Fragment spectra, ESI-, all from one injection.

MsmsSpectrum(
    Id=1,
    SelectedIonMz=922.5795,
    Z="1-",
    msms={540.4431: 10, 378.7214: 11, 327.0151: 10, 322.7125: 10, 285.0346: 9, 245.8583: 9, 141.0159: (100, "C4H6NaO4-"), 92.0983: 43}
)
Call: Ion formula C48H86NNaO12P-; adduct and structure open. This ion alone may not settle the call. (p = 0.93). RT = 3.3 min CE 32.5.

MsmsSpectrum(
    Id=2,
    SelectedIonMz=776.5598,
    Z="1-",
    msms={464.3124: (5, "C23H47NO6P-"), 462.3019: 5, 333.2810: 6, 331.2644: (100, "C22H35O2-"), 329.2487: (27, "C22H33O2-"), 327.2335: 10, 283.2431: 3, 196.0374: (7, "C5H11NO5P-"), 140.0106: (11, "C2H7NO4P-"), 92.1029: 9, 78.9576: 13, 59.0124: 7}
)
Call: C45H79NO7P-; most likely C45H80NO7P as [M-H]-. No structure assigned. Likely class: Glycerophospholipids. (p = 0.92). RT = 3.5 min CE 32.5.

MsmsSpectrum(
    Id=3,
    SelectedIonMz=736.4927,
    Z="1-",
    msms={603.4666: 5, 588.0452: 6, 587.0112: 5, 413.2977: 5, 303.2332: 100, 301.2180: 23, 259.2432: (6, "C19H31-"), 257.2263: (7, "C19H29-"), 255.2325: (26, "C16H31O2-"), 253.2168: (62, "C16H29O2-"), 196.0373: (6, "C5H11NO5P-"), 140.0107: (13, "C2H7NO4P-"), 122.0003: (6, "C2H5NO3P-"), 92.1006: 19, 78.9576: 9, 70.0898: 4, 61.9866: 4, 59.0123: 6}
)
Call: Fragments are those of a phosphatidylethanolamine. Mass fits PE 36:5, C41H72NO8P, as [M-H]-. RT = 3.3 min CE 32.5.

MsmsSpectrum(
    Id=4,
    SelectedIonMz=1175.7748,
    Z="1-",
    msms={1175.7754: (65, "precursor"), 969.6090: (12, "C59H85O11-"), 957.8095: 3, 957.6105: 100, 915.6014: 11, 751.4457: 11, 739.4427: (77, "C43H63O10-"), 697.4334: 12, 607.4007: 6, 521.2756: 51, 479.2629: 11, 389.2332: (23, "C23H33O5-"), 303.1090: 14, 277.1808: (34, "C17H25O3-"), 259.1690: 9, 258.1577: 4, 257.1545: 5, 231.1739: (4, "C16H23O-"), 213.0765: 5, 205.1593: (81, "C14H21O-"), 92.1025: 4, 83.0124: 76}
)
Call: Tentative: Antioxidant 1010 (C73H108O12, [M-H]-), CC(C)(C)c1cc(CCC(=O)OCC(COC(=O)CCc2cc(C(C)(C)C)c(O)c(C(C)(C)C)c2)(COC(=O)CCc2cc(C(C)(C)C)c(O)c(C(C)(C)C)c2)COC(=O)CCc2cc(C(C)(C)C)c(O)c(C(C)(C)C)c2)cc(C(C)(C)C)c1O, or a close isomer. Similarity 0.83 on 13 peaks. RT = 3.4 min CE 32.5.

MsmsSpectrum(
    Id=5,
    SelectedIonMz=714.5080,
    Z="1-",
    msms={281.2491: 10, 279.2329: (100, "C18H31O2-"), 255.2328: (41, "C16H31O2-"), 253.2177: 8, 196.0372: 3, 140.0108: (5, "C2H7NO4P-"), 92.0996: 3, 78.9576: 4}
)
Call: [M-H]- of PE 16:0_18:2, C39H74NO8P (rule-based lipid annotation). RT = 3.4 min CE 32.5.

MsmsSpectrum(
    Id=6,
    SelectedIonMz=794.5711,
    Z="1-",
    msms={616.6256: 6, 391.9460: 6, 333.2800: (22, "C22H37O2-"), 331.2643: (100, "C22H35O2-"), 283.2645: 52, 281.2486: (22, "C18H33O2-"), 255.2332: 7, 196.9654: 5, 140.0110: (9, "C2H7NO4P-"), 78.9578: 10}
)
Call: PE 40:4, C45H82NO8P, [M-H]-; phosphatidylethanolamine by its class-specific fragments. RT = 3.5 min CE 32.5.

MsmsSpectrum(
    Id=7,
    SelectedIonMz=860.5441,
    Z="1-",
    msms={487.2829: (10, "C25H44O7P-"), 469.2728: (29, "C32H37O3-"), 408.9949: 6, 333.2801: (100, "C22H37O2-"), 303.2323: (20, "C20H31O2-"), 295.2277: (13, "C18H31O3-"), 293.7625: 8, 171.7939: 7, 152.9946: (78, "C3H6O5P-"), 96.9678: 8, 78.9575: 44}
)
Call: C48H79NO10P-; most likely C48H80NO10P as [M-H]-. No structure assigned. Likely class: Glycerophospholipids. (p = 0.97). RT = 3.2 min CE 32.5.

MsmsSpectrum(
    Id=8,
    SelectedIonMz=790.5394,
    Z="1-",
    msms={788.2694: 14, 560.5947: 13, 446.9086: 13, 329.2484: (48, "C22H33O2-"), 327.2330: (32, "C22H31O2-"), 307.2635: (58, "C20H35O2-"), 305.2488: (63, "C20H33O2-"), 303.2330: (100, "C20H31O2-"), 283.2668: 55, 281.2481: (60, "C18H33O2-"), 255.2330: (16, "C16H31O2-"), 196.0374: (24, "C5H11NO5P-"), 140.0108: (24, "C2H7NO4P-"), 92.0998: 51, 78.9575: 44, 59.0123: 15}
)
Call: phosphatidylethanolamine; PE 40:6; C45H78NO8P; [M-H]-. RT = 3.4 min CE 32.5.

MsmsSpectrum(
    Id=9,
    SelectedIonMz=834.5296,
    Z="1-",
    msms={443.2585: (28, "C30H35O3-"), 307.2645: 100, 303.2337: 12, 281.2483: (28, "C18H33O2-"), 264.7714: 11, 236.7498: 10, 172.8445: 13, 152.9948: (76, "C3H6O5P-"), 92.1011: 33, 78.9576: 37}
)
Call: C46H77NO10P-; most likely C46H78NO10P as [M-H]-. No structure assigned. Likely class: Glycerophospholipids. (p = 0.96). RT = 3.2 min CE 32.5.

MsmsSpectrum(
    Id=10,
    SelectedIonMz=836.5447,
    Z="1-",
    msms={498.7985: 7, 419.2565: 17, 329.2485: (13, "C22H33O2-"), 309.2797: (10, "C20H37O2-"), 283.2642: (100, "C18H35O2-"), 152.9946: (51, "C3H6O5P-"), 124.0381: 6, 93.0693: 6, 92.0983: 13, 78.9576: 26, 73.8803: 6, 69.0246: 5}
)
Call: [M-H]- of PS 40:5, C46H80NO10P. (p = 0.95). RT = 3.3 min CE 32.5.

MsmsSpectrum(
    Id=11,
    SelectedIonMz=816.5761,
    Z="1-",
    msms={742.5393: (5, "C41H77NO8P- (C3H6O2 lost)"), 480.3073: 3, 279.2329: (100, "C18H31O2-"), 255.2327: (42, "C16H31O2-"), 168.0422: 4, 78.9575: 3, 59.0124: 11}
)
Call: Fragments are those of a phosphatidylcholine. Mass fits PC 16:0_18:2, C42H80NO8P, as [M+CH3COO]-. RT = 3.3 min CE 32.5.

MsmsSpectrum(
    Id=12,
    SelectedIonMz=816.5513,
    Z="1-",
    msms={744.4678: (17, "C41H70NaO8P-•"), 742.5971: 25, 611.3411: 18, 582.8259: 17, 336.3256: (14, "C22H42NO-"), 333.2797: (43, "C22H37O2-"), 331.2638: (39, "C22H35O2-"), 329.2475: (22, "C22H33O2-"), 307.2646: 15, 305.2480: (28, "C20H33O2-"), 303.2332: 100, 281.2500: 15, 279.2324: (90, "C18H31O2-"), 267.2269: 13, 255.2330: (47, "C16H31O2-"), 168.0420: 43, 140.0105: 16, 96.8773: 15, 93.9559: 13, 92.1004: 53, 78.9576: 56, 59.0123: 24}
)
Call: [M+Na-2H]- of PE 40:4, C45H82NO8P. This ion alone may not settle the call. (p = 0.93). RT = 3.4 min CE 32.5.

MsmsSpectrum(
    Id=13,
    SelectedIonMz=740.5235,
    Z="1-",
    msms={305.2485: (100, "C20H33O2-"), 305.2125: 3, 281.2485: (6, "C18H33O2-"), 279.2330: (11, "C18H31O2-"), 255.2327: (42, "C16H31O2-"), 196.0375: (4, "C5H11NO5P-"), 140.0106: (6, "C2H7NO4P-"), 92.0980: 4, 78.9576: 5}
)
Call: Head-group and chain ions give phosphatidylethanolamine: PE 16:0_20:3, C41H76NO8P, [M-H]-. RT = 3.4 min CE 32.5.

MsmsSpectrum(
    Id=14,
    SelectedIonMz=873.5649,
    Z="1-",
    msms={710.8093: 12, 398.4899: 13, 333.2794: (33, "C22H37O2-"), 331.2644: (100, "C22H35O2-"), 288.9661: 13, 152.9947: (15, "C3H6O5P-"), 92.1010: 67}
)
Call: phosphatidylglycerol (or its isomer BMP); PG 22:4_22:4; C50H83O10P; [M-H]-. RT = 3.2 min CE 32.5.

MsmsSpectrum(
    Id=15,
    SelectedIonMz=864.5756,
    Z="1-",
    msms={790.5292: 8, 541.3515: (6, "C33H49O6-"), 336.2975: 9, 320.8797: 6, 303.2331: (100, "C20H31O2-"), 281.2478: (8, "C18H33O2-"), 279.2330: (82, "C18H31O2-"), 259.2436: 9, 224.0689: (8, "C7H15NO5P-"), 152.9947: (15, "C3H6O5P-"), 92.1018: 19, 92.0966: 6, 78.9575: 15}
)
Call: C48H83NO10P-; most likely C46H80NO8P as [M+CH3COO]-. No structure assigned. Likely class: Glycerophospholipids. (p = 0.95). RT = 3.3 min CE 32.5.

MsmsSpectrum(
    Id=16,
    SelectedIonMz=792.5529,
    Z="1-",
    msms={407.0763: 6, 333.2810: 16, 331.2643: (100, "C22H35O2-"), 329.2491: 50, 309.2815: 23, 307.2631: (15, "C20H35O2-"), 305.2473: (28, "C20H33O2-"), 303.2336: 39, 283.2643: (41, "C18H35O2-"), 281.2485: (65, "C18H33O2-"), 279.2325: (7, "C18H31O2-"), 255.2321: (53, "C16H31O2-"), 196.0378: (13, "C5H11NO5P-"), 140.0106: (20, "C2H7NO4P-"), 92.1021: 9, 92.0971: 8, 78.9575: 15, 59.0124: 6}
)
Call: phosphatidylethanolamine; PE 40:5; C45H80NO8P; [M-H]-. RT = 3.4 min CE 32.5.

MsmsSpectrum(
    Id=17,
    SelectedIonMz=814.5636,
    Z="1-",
    msms={740.5209: (14, "C41H75NO8P- (C3H6O2 lost)"), 640.1401: 8, 468.2226: 9, 420.2617: 14, 307.2552: 7, 306.2514: 9, 305.2493: 48, 301.2158: (8, "C20H29O2-"), 285.2711: 25, 284.2671: 28, 283.2647: 48, 279.2328: (100, "C18H31O2-"), 277.2174: (45, "C18H29O2-"), 255.2330: (38, "C16H31O2-"), 253.2170: (58, "C16H29O2-"), 227.2013: (22, "C14H27O2-"), 168.0421: (13, "C4H11NO4P-"), 152.9946: (37, "C3H6O5P-"), 126.0269: 7, 112.8861: 7, 78.9576: 34, 59.0123: 28}
)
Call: Fragments are those of a phosphatidylcholine. Mass fits PC 34:3, C42H78NO8P, as [M+CH3COO]-. Sum composition; the individual chains are not resolved. RT = 3.3 min CE 32.5.

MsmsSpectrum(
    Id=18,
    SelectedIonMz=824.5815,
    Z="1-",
    msms={750.5398: (5, "C43H77NO7P- (C3H6O2 lost)"), 624.7974: 5, 596.2643: 5, 464.3145: (11, "C23H47NO6P-"), 446.3043: 7, 380.8320: 4, 303.2328: (100, "C20H31O2-"), 210.0714: 6, 140.8269: 4, 112.9421: 4, 92.1011: 8, 78.9575: 8, 59.0123: 14}
)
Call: C46H83NO9P-; most likely C44H80NO7P as [M+CH3COO]-. No structure assigned. Likely class: Glycerophospholipids. (p = 0.93). RT = 3.4 min CE 32.5.

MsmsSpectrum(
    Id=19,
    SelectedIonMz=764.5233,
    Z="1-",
    msms={478.2933: (6, "C23H45NO7P-"), 329.2486: (21, "C22H33O2-"), 305.2497: 3, 303.2329: (100, "C20H31O2-"), 281.2486: (75, "C18H33O2-"), 279.2335: 4, 259.2433: (9, "C19H31-"), 255.2328: (16, "C16H31O2-"), 196.0374: (9, "C5H11NO5P-"), 140.0106: (13, "C2H7NO4P-"), 78.9575: 11, 59.0123: 5}
)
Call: phosphatidylethanolamine; PE 18:1_20:4; C43H76NO8P; [M-H]-. RT = 3.4 min CE 32.5.

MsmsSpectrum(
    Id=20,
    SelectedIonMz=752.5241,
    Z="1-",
    msms={303.2334: 100, 269.2485: (84, "C17H33O2-"), 259.2431: (10, "C19H31-"), 241.7332: 10, 92.1044: 21, 92.0983: 32, 90.0170: 8, 78.9573: 13}
)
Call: C42H75NO8P-; most likely C42H76NO8P as [M-H]-. No structure assigned. Likely class: Glycerophospholipids. (p = 0.99). RT = 3.4 min CE 32.5.

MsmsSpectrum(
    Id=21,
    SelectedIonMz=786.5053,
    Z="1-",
    msms={500.2787: 4, 303.2330: (100, "C20H31O2-"), 283.2663: 4, 279.2322: (6, "C18H31O2-"), 259.2431: (8, "C19H31-"), 205.1949: (4, "C15H25-"), 196.0375: 5, 140.0108: 11, 92.1017: 10, 83.0236: 4, 78.9576: 6, 59.0123: 5}
)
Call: [M+Na-2H]- of PE 38:5, C43H76NO8P. This ion alone may not settle the call. (p = 0.93). RT = 3.3 min CE 32.5.

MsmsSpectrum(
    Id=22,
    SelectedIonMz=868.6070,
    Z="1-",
    msms={794.5669: (9, "C45H81NO8P- (C3H6O2 lost)"), 480.3080: (5, "C23H47NO7P-"), 331.2642: (100, "C22H35O2-"), 305.2486: (18, "C20H33O2-"), 303.2325: (13, "C20H31O2-"), 287.2745: 3, 283.2654: 8, 281.2490: 18, 255.2327: (58, "C16H31O2-"), 224.0689: (5, "C7H15NO5P-"), 168.0419: (9, "C4H11NO4P-"), 92.1026: 9, 78.9575: 6}
)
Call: Fragments are those of a phosphatidylcholine. Mass fits PC 16:0_22:4, C46H84NO8P, as [M+CH3COO]-. Chain lengths come from the fragments; sn-positions and double-bond positions are open. RT = 3.4 min CE 32.5.

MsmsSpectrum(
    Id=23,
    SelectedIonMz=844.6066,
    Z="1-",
    msms={770.5729: 9, 508.3406: 4, 307.2643: (25, "C20H35O2-"), 303.2331: (6, "C20H31O2-"), 283.2642: (44, "C18H35O2-"), 281.2486: (68, "C18H33O2-"), 279.2328: (100, "C18H31O2-"), 255.2325: (23, "C16H31O2-"), 224.0686: 4, 168.0419: (7, "C4H11NO4P-"), 92.1010: 6, 78.9576: 6, 59.0123: 18}
)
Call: [M+CH3COO]- of PC 36:2, C44H84NO8P (rule-based lipid annotation). RT = 3.4 min CE 32.5.

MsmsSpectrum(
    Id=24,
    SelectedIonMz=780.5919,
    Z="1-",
    msms={464.3138: (8, "C23H47NO6P-"), 446.3061: 4, 333.2800: (100, "C22H37O2-"), 331.2639: (6, "C22H35O2-"), 140.0109: 4, 78.9576: 6}
)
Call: C45H83NO7P-; most likely C45H84NO7P as [M-H]-. No structure assigned. Likely class: Glycerophospholipids. (p = 0.98). RT = 3.6 min CE 32.5.

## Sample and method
Species: Homo sapiens
Acquired on: Thermo Q Exactive Orbitrap
Preparation in this study: 10 million reticulocytes extracted in cold MeOH:MeCN:H2O (5:3:2); UHPLC-MS on Thermo Q Exactive, positive and negative polarity, metabolomics and lipidomics; LipidSearch for lipids.
Method: lipidomics, negative mode
Material: cultured CD34+-derived reticulocytes
Extract: MeOH:MeCN:H2O (5:3:2)
Project: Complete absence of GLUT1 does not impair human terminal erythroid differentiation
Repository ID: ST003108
